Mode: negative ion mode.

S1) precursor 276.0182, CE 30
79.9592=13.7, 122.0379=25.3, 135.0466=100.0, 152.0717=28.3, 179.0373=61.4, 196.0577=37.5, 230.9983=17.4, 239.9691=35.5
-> Ion C9H10NO7S-, likely [M-H]- of C9H11NO7S; structure open. Estimated probability 0.91. Retention 4.5 min.
Possible structures for C9H11NO7S [M-H]- (probability): DOPA sulfate, NC(Cc1ccc(O)c(OS(=O)(=O)O)c1)C(=O)O, p=17%; other, p=83%
Peak formulas, by exact mass: m/z 230.9983 C8H7O6S-; m/z 152.0717 C8H10NO2-; m/z 135.0466 C8H7O2-

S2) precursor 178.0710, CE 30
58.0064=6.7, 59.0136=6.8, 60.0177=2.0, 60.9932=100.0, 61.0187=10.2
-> Ion formula C6H12NO5-; adduct and structure open. Estimated probability 0.99. Retention 4.3 min.
Peak formulas, by exact mass: m/z 60.9932 CHO3-; m/z 59.0136 C2H3O2-

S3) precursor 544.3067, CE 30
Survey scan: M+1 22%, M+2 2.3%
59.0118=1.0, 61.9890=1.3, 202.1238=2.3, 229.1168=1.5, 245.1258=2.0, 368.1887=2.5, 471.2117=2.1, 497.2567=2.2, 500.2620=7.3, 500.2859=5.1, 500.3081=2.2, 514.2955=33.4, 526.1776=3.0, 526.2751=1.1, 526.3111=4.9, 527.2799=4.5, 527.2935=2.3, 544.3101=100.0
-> C23H42N7O8- fits the precursor and fragments; [M-H]- of C23H43N7O8. Structure not assigned. Retention 6.6 min.
Peak formulas, by exact mass: m/z 544.3101 C23H42N7O8- (precursor); m/z 527.2799 C23H39N6O8-; m/z 514.2955 C22H40N7O7-; m/z 500.2859 C21H38N7O7-; m/z 245.1258 C9H17N4O4-; m/z 202.1238 C13H16NO-

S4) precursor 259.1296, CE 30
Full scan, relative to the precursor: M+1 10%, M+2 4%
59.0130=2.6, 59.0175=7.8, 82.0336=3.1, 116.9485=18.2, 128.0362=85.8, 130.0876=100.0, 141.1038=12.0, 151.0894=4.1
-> Ion formula C11H19N2O5-; adduct and structure open. Class: Carboxylic acids and derivatives. Estimated probability 1.00. Retention 5.6 min.
Peak formulas, by exact mass: m/z 151.0894 C8H11N2O-; m/z 141.1038 C7H13N2O-; m/z 130.0876 C6H12NO2-; m/z 128.0362 C5H6NO3-

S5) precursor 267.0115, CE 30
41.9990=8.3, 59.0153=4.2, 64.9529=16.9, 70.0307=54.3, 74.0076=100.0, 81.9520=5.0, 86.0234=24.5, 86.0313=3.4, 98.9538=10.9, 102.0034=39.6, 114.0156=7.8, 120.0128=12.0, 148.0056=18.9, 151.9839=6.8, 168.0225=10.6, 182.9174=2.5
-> Ion C7H11N2O5S2-, likely [M-H]- of C7H12N2O5S2; structure open. Class: Carboxylic acids and derivatives. Estimated probability 0.93. Retention 6.3 min.
Possible structures for C7H12N2O5S2 [M-H]- (probability): NC(CSSCC(NC=O)C(=O)O)C(=O)O (in silico), p=14%; NC(CSSCC(N)(C=O)C(=O)O)C(=O)O, p=5%; NC(CSSC(C=O)C(N)C(=O)O)C(=O)O, p=4%; other, p=77%
Peak formulas, by exact mass: m/z 151.9839 C3H6NO2S2-; m/z 120.0128 C3H6NO2S-; m/z 102.0034 C3H4NOS-; m/z 86.0234 C3H4NO2-; m/z 74.0076 C2H4NS-; m/z 70.0307 C3H4NO-; m/z 64.9529 HS2-; m/z 59.0153 C2H3O2-; m/z 41.9990 CNO-

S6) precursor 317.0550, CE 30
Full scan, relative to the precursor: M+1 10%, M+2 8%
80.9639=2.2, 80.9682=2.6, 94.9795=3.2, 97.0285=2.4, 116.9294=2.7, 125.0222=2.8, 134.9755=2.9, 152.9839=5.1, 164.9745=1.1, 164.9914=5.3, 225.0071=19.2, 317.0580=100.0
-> Ion C9H17O10S-, likely [M-H]- of C9H18O10S; structure open. Estimated probability 0.94. Retention 5.9 min.
Possible structures for C9H18O10S [M-H]- (probability): O=S(=O)(O)CC1OC(OCC(O)CO)C(O)C(O)C1O, p=44%; O=S(=O)(O)CC1OC(OC(CO)CO)C(O)C(O)C1O, p=19%; other, p=37%
Peak formulas, by exact mass: m/z 317.0580 C9H17O10S- (precursor); m/z 225.0071 C6H9O7S-; m/z 134.9755 C3H3O4S-; m/z 97.0285 C5H5O2-; m/z 94.9795 CH3O3S-; m/z 80.9639 HO3S-

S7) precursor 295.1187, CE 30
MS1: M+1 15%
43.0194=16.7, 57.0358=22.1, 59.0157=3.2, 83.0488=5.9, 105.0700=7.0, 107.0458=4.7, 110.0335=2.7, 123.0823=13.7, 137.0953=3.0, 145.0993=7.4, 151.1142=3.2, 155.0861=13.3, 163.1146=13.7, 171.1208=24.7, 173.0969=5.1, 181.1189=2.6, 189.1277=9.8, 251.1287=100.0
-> Ion C15H19O6-, likely [M-H]- of C15H20O6; structure open. Estimated probability 0.98. Retention 5.3 min.
Possible structures for C15H20O6 [M-H]- (probability): CC(C=CC1(O)C2(C)CC(O)CC1(C)C(=O)O2)=CC(=O)O, p=16%; other, p=84%
Peak formulas, by exact mass: m/z 251.1287 C14H19O4-; m/z 189.1277 C13H17O-; m/z 173.0969 C12H13O-; m/z 163.1146 C11H15O-; m/z 155.0861 C12H11-; m/z 123.0823 C8H11O-; m/z 105.0700 C8H9-; m/z 83.0488 C5H7O-; m/z 57.0358 C3H5O-; m/z 43.0194 C2H3O-

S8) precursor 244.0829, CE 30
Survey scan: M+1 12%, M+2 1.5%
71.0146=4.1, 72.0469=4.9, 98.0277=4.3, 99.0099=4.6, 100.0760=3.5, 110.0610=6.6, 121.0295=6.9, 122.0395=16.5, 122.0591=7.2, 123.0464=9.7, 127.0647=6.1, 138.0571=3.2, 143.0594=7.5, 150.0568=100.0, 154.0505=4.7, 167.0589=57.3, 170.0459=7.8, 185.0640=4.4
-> Ion C10H14NO6-, likely [M-H]- of C10H15NO6; structure open. Estimated probability 0.97. Retention 5.3 min.
Possible structures for C10H15NO6 [M-H]- (probability): COC1CC2C(=O)NC(CO)(C(=O)O)C2(C)O1, p=7%; Mycosporine glycine, COC1=C(NCC(=O)O)CC(O)(CO)CC1=O, p=6%; other, p=87%
Peak formulas, by exact mass: m/z 170.0459 C7H8NO4-; m/z 154.0505 C7H8NO3-; m/z 150.0568 C8H8NO2-; m/z 123.0464 C7H7O2-; m/z 121.0295 C7H5O2-; m/z 110.0610 C6H8NO-; m/z 99.0099 C4H3O3-; m/z 72.0469 C3H6NO-; m/z 71.0146 C3H3O2-

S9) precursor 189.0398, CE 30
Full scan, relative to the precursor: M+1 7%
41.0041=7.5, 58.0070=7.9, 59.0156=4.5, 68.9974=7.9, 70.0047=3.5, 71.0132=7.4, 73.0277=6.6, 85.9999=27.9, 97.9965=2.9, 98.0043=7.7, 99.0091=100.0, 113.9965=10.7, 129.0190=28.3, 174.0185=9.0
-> Ion formula C7H9O6-; adduct and structure open. Estimated probability 0.91. Retention 3.6 min.
Peak formulas, by exact mass: m/z 129.0190 C5H5O4-; m/z 99.0091 C4H3O3-; m/z 73.0277 C3H5O2-; m/z 71.0132 C3H3O2-; m/z 68.9974 C3HO2-; m/z 59.0156 C2H3O2-; m/z 41.0041 C2HO-

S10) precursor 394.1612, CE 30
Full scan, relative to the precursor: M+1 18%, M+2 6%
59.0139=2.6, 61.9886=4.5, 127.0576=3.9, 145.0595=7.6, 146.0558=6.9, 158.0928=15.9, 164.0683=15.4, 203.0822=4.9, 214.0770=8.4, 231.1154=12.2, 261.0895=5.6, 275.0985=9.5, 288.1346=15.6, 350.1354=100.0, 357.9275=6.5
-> Ion C18H24N3O7-, likely [M-H]- of C18H25N3O7; structure open. Estimated probability 0.96. Retention 3.6 min.
Possible structures for C18H25N3O7 [M-H]- (probability): Glu-Phe-Thr, CC(O)C(NC(=O)C(Cc1ccccc1)NC(=O)C(N)CCC(=O)O)C(=O)O, p=20%; other, p=80%
Peak formulas, by exact mass: m/z 350.1354 C16H20N3O6-; m/z 288.1346 C15H18N3O3-; m/z 261.0895 C13H13N2O4-; m/z 231.1154 C13H15N2O2-; m/z 203.0822 C11H11N2O2-; m/z 164.0683 C4H10N3O4-; m/z 158.0928 C6H12N3O2-; m/z 146.0558 C4H8N3O3-

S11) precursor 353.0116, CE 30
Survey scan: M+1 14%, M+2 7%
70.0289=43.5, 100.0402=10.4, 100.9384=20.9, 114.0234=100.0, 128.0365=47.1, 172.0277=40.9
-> Ion C10H13N2O8S2-, likely [M-H]- of C10H14N2O8S2; structure open. Estimated probability 0.90. Retention 5.2 min.
Peak formulas, by exact mass: m/z 128.0365 C5H6NO3-; m/z 100.0402 C4H6NO2-; m/z 70.0289 C3H4NO-

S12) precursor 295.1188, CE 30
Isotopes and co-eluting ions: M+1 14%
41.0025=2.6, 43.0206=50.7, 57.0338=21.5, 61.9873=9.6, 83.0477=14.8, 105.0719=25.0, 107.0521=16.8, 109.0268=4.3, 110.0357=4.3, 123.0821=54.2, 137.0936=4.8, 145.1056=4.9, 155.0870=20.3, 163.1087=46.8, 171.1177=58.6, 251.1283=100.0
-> Ion C15H19O6-, likely [M-H]- of C15H20O6; structure open. Estimated probability 0.98. Retention 5.2 min.
Possible structures for C15H20O6 [M-H]- (probability): CC(C=CC1(O)C2(C)CC(O)CC1(C)C(=O)O2)=CC(=O)O, p=16%; other, p=84%
Peak formulas, by exact mass: m/z 251.1283 C14H19O4-; m/z 171.1177 C13H15-; m/z 155.0870 C12H11-; m/z 123.0821 C8H11O-; m/z 105.0719 C8H9-; m/z 57.0338 C3H5O-; m/z 43.0206 C2H3O-

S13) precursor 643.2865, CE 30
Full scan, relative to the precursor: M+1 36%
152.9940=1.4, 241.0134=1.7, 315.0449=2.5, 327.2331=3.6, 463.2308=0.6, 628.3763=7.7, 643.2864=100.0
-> Lipid: LPI 22:6 (C31H49O12P, [M-H]-). Double-bond position and branching are not determined. Retention 3.9 min.
Peak formulas, by exact mass: m/z 643.2864 C31H48O12P- (precursor); m/z 152.9940 C3H6O5P-

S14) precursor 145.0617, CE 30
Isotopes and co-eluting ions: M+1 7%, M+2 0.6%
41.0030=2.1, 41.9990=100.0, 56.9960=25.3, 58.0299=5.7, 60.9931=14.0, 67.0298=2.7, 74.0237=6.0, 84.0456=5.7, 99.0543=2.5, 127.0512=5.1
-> Formula C5H10N2O3, ion [M-H]-. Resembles Glutamine (N=C(O)CCC(N)C(=O)O) but not peak for peak; possibly an isomer. Retention 6.2 min.
Peak formulas, by exact mass: m/z 127.0512 C5H7N2O2-; m/z 84.0456 C4H6NO-; m/z 74.0237 C2H4NO2-; m/z 67.0298 C3H3N2-; m/z 58.0299 C2H4NO-; m/z 41.9990 CNO-; m/z 41.0030 C2HO-

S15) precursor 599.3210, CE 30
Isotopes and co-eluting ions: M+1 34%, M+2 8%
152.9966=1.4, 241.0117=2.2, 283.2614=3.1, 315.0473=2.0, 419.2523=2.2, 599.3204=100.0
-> Fragments are those of a lysophosphatidylinositol. Mass fits LPI 18:0, C27H53O12P, as [M-H]-. Retention 3.9 min.
Peak formulas, by exact mass: m/z 599.3204 C27H52O12P- (precursor); m/z 419.2523 C21H40O6P-; m/z 283.2614 C18H35O2-; m/z 152.9966 C3H6O5P-

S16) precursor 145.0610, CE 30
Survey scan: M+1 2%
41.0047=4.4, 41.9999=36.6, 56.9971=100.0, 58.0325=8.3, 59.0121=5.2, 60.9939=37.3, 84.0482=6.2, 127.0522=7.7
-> Ion formula C5H9N2O3-; adduct and structure open. Class: Carboxylic acids and derivatives. Estimated probability 1.00. Retention 6.1 min.
Peak formulas, by exact mass: m/z 127.0522 C5H7N2O2-; m/z 60.9939 CHO3-; m/z 59.0121 C2H3O2-; m/z 56.9971 C2HO2-; m/z 41.9999 CNO-; m/z 41.0047 C2HO-

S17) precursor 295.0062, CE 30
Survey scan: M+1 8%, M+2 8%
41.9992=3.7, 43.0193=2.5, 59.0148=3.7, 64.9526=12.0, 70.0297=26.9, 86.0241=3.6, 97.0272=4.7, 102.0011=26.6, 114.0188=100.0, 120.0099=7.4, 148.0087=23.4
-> Ion C8H11N2O6S2-, likely [M-H]- of C8H12N2O6S2; structure open. Estimated probability 0.99. Retention 5.8 min.
Possible structures for C8H12N2O6S2 [M-H]- (probability): O=CNC(CSSCC(NC=O)C(=O)O)C(=O)O, p=48%; O=CNC(CSSCC(C=O)NC(=O)O)C(=O)O, p=12%; NC(CSSCC(C(=O)O)N(C=O)C=O)C(=O)O, p=6%; other, p=34%
Peak formulas, by exact mass: m/z 148.0087 C4H6NO3S-; m/z 114.0188 C4H4NO3-; m/z 102.0011 C3H4NOS-; m/z 70.0297 C3H4NO-; m/z 64.9526 HS2-

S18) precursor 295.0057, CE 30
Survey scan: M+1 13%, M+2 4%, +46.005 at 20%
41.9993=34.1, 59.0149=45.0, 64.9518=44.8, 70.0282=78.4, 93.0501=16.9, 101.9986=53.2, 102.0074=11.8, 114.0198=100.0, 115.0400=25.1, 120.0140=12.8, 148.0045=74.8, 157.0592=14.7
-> Ion C8H11N2O6S2-, likely [M-H]- of C8H12N2O6S2; structure open. Estimated probability 0.96. Retention 5.8 min.
Possible structures for C8H12N2O6S2 [M-H]- (probability): O=CNC(CSSCC(NC=O)C(=O)O)C(=O)O, p=48%; O=CNC(CSSCC(C=O)NC(=O)O)C(=O)O, p=12%; NC(CSSCC(C(=O)O)N(C=O)C=O)C(=O)O, p=6%; other, p=34%
Peak formulas, by exact mass: m/z 120.0140 C3H6NO2S-; m/z 115.0400 C5H7O3-; m/z 114.0198 C4H4NO3-; m/z 70.0282 C3H4NO-; m/z 64.9518 HS2-; m/z 59.0149 C2H3O2-; m/z 41.9993 CNO-

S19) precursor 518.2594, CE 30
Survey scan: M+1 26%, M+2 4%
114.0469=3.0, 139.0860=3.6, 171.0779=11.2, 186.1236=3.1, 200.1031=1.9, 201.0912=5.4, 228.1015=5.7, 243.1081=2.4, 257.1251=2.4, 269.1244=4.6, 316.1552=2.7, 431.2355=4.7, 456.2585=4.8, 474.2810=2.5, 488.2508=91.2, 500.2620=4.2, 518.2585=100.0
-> Ion C25H36N5O7-, likely [M-H]- of C25H37N5O7; structure open. Class: Polypeptides. Estimated probability 0.96. Retention 4.4 min.
Peak formulas, by exact mass: m/z 518.2585 C25H36N5O7- (precursor); m/z 488.2508 C24H34N5O6-; m/z 456.2585 C24H34N5O4-; m/z 269.1244 C11H17N4O4-; m/z 201.0912 C13H13O2-; m/z 171.0779 C7H11N2O3-

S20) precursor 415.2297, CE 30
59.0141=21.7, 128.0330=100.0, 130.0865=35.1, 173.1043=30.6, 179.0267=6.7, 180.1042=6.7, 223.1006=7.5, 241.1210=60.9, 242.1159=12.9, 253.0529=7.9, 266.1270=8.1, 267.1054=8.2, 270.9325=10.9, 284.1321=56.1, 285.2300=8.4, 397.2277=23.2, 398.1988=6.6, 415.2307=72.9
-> Ion formula C17H31N6O6-; adduct and structure open. Class: Polypeptides. Estimated probability 1.00. Retention 6.5 min.
Peak formulas, by exact mass: m/z 415.2307 C17H31N6O6- (precursor); m/z 285.2300 C14H29N4O2-; m/z 267.1054 C6H15N6O6-; m/z 180.1042 C10H14NO2-; m/z 173.1043 C6H13N4O2-; m/z 130.0865 C6H12NO2-; m/z 59.0141 C2H3O2-

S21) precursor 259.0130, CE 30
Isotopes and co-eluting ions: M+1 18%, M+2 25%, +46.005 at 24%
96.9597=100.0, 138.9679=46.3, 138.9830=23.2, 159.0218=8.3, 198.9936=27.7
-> Ion formula C6H11O9S-; adduct and structure open. Estimated probability 0.99. Retention 4.5 min.
Peak formulas, by exact mass: m/z 198.9936 C4H7O7S-; m/z 96.9597 HO4S-

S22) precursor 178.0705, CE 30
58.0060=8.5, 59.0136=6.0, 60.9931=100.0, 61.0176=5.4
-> Ion formula C6H12NO5-; adduct and structure open. Estimated probability 0.99. Retention 4.4 min.
Peak formulas, by exact mass: m/z 60.9931 CHO3-; m/z 59.0136 C2H3O2-

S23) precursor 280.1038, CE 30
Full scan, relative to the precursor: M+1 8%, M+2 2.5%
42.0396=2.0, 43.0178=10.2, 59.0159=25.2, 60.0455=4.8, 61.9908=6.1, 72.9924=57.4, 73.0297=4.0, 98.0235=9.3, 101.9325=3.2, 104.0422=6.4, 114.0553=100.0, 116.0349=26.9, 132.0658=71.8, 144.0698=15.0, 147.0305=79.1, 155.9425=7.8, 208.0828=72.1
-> Ion formula C10H18NO8-; adduct and structure open. Estimated probability 0.97. Retention 6.4 min.
Peak formulas, by exact mass: m/z 208.0828 C7H14NO6-; m/z 147.0305 C5H7O5-; m/z 132.0658 C5H10NO3-; m/z 116.0349 C4H6NO3-; m/z 114.0553 C5H8NO2-; m/z 98.0235 C4H4NO2-; m/z 73.0297 C3H5O2-; m/z 72.9924 C2HO3-; m/z 60.0455 C2H6NO-; m/z 43.0178 C2H3O-

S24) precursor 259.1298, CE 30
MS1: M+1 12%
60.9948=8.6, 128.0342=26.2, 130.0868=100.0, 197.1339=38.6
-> Ion formula C11H19N2O5-; adduct and structure open. Class: Carboxylic acids and derivatives. Estimated probability 0.99. Retention 5.7 min.
Peak formulas, by exact mass: m/z 130.0868 C6H12NO2-; m/z 128.0342 C5H6NO3-; m/z 60.9948 CHO3-

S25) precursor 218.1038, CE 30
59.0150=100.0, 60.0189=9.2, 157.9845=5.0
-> Ion formula C9H16NO5-; adduct and structure open. Estimated probability 0.98. Retention 4.8 min.
Peak formulas, by exact mass: m/z 59.0150 C2H3O2-

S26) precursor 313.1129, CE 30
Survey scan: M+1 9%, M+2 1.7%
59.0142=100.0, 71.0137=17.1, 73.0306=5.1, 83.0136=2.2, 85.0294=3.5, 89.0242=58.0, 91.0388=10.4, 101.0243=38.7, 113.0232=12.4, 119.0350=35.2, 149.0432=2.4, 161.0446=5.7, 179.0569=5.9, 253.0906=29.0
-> Ion C11H21O10-, likely [M+CH3COO]- of C9H18O8; structure open. Estimated probability 0.99. Retention 4.8 min.
Possible structures for C9H18O8 [M+CH3COO]- (probability): OCC(O)COC1OC(CO)C(O)C(O)C1O, p=27%; 2-(alpha-galactosyl)glycerol, OCC(CO)OC1OC(CO)C(O)C(O)C1O, p=12%; 3-(2,3-dihydroxypropoxy)-6-(hydroxymethyl)oxane-2,4,5-triol, OCC(O)COC1C(O)OC(CO)C(O)C1O, p=7%; 6-(2,3-dihydroxypropoxymethyl)oxane-2,3,4,5-tetrol, OCC(O)COCC1OC(O)C(O)C(O)C1O, p=4%; CC(O)(CO)OC1OC(CO)C(O)C(O)C1O, p=3%; other, p=47%
Peak formulas, by exact mass: m/z 253.0906 C9H17O8-; m/z 179.0569 C6H11O6-; m/z 161.0446 C6H9O5-; m/z 119.0350 C4H7O4-; m/z 113.0232 C5H5O3-; m/z 101.0243 C4H5O3-; m/z 91.0388 C3H7O3-; m/z 89.0242 C3H5O3-; m/z 73.0306 C3H5O2-; m/z 71.0137 C3H3O2-; m/z 59.0142 C2H3O2-

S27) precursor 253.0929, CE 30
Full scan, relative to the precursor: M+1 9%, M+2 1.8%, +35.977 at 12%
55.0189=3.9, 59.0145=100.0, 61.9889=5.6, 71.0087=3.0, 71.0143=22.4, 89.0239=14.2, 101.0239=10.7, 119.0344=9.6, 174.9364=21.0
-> Ion formula C9H17O8-; adduct and structure open. Estimated probability 0.98. Retention 4.8 min.
Possible structures (probability): 2-(alpha-galactosyl)glycerol, OCC(CO)OC1OC(CO)C(O)C(O)C1O as [M-H]-, p=25%; OCC(O)COC1OC(CO)C(O)C(O)C1O as [M-H]-, p=16%; Eleutheroside C, CCOC1OC(CO)C(O)C(O)C1O as [M+HCOO]-, p=3%; other, p=56%
Peak formulas, by exact mass: m/z 119.0344 C4H7O4-; m/z 101.0239 C4H5O3-; m/z 89.0239 C3H5O3-; m/z 71.0143 C3H3O2-; m/z 59.0145 C2H3O2-

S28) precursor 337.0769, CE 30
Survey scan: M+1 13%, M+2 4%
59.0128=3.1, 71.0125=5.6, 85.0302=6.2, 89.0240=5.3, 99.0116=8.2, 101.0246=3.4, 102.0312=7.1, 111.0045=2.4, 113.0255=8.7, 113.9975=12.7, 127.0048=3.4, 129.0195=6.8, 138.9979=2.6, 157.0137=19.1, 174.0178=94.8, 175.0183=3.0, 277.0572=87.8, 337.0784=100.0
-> Level 3: C12H18O11 | [M-H]- | ascorbyl glucoside or isomer | O=C1OC(C(O)CO)C(O)=C1OC1OC(CO)C(O)C(O)C1O. Retention 5.8 min.
Peak formulas, by exact mass: m/z 337.0784 C12H17O11- (precursor); m/z 277.0572 C10H13O9-; m/z 157.0137 C6H5O5-; m/z 129.0195 C5H5O4-; m/z 113.0255 C5H5O3-; m/z 71.0125 C3H3O2-

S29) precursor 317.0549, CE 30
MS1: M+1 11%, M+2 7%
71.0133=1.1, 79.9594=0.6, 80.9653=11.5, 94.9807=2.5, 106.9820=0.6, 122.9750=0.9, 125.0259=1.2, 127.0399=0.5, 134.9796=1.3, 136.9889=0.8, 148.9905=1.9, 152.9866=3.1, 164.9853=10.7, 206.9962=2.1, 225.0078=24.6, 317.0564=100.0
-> Ion C9H17O10S-, likely [M-H]- of C9H18O10S; structure open. Estimated probability 0.99. Retention 5.8 min.
Possible structures for C9H18O10S [M-H]- (probability): O=S(=O)(O)CC1OC(OCC(O)CO)C(O)C(O)C1O, p=44%; O=S(=O)(O)CC1OC(OC(CO)CO)C(O)C(O)C1O, p=19%; other, p=37%
Peak formulas, by exact mass: m/z 317.0564 C9H17O10S- (precursor); m/z 225.0078 C6H9O7S-; m/z 206.9962 C6H7O6S-; m/z 164.9853 C4H5O5S-; m/z 152.9866 C3H5O5S-; m/z 148.9905 C4H5O4S-; m/z 94.9807 CH3O3S-; m/z 80.9653 HO3S-; m/z 71.0133 C3H3O2-

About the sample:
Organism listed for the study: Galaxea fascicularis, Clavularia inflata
Acquired on: ABI Sciex 6600 TripleTOF
Preparation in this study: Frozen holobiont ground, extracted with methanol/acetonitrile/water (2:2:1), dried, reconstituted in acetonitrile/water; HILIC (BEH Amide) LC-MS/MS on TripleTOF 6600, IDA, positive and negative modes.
Time: 72 h
Material: whole coral holobiont
Method: HILIC, negative mode
Treatment: control (27 °C)
This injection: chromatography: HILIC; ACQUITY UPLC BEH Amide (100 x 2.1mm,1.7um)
Project: Lineage-Specific Thermal Tolerance Mechanisms in Stony and Soft Corals: Insights from Photophysiology and Metabolomics
Repository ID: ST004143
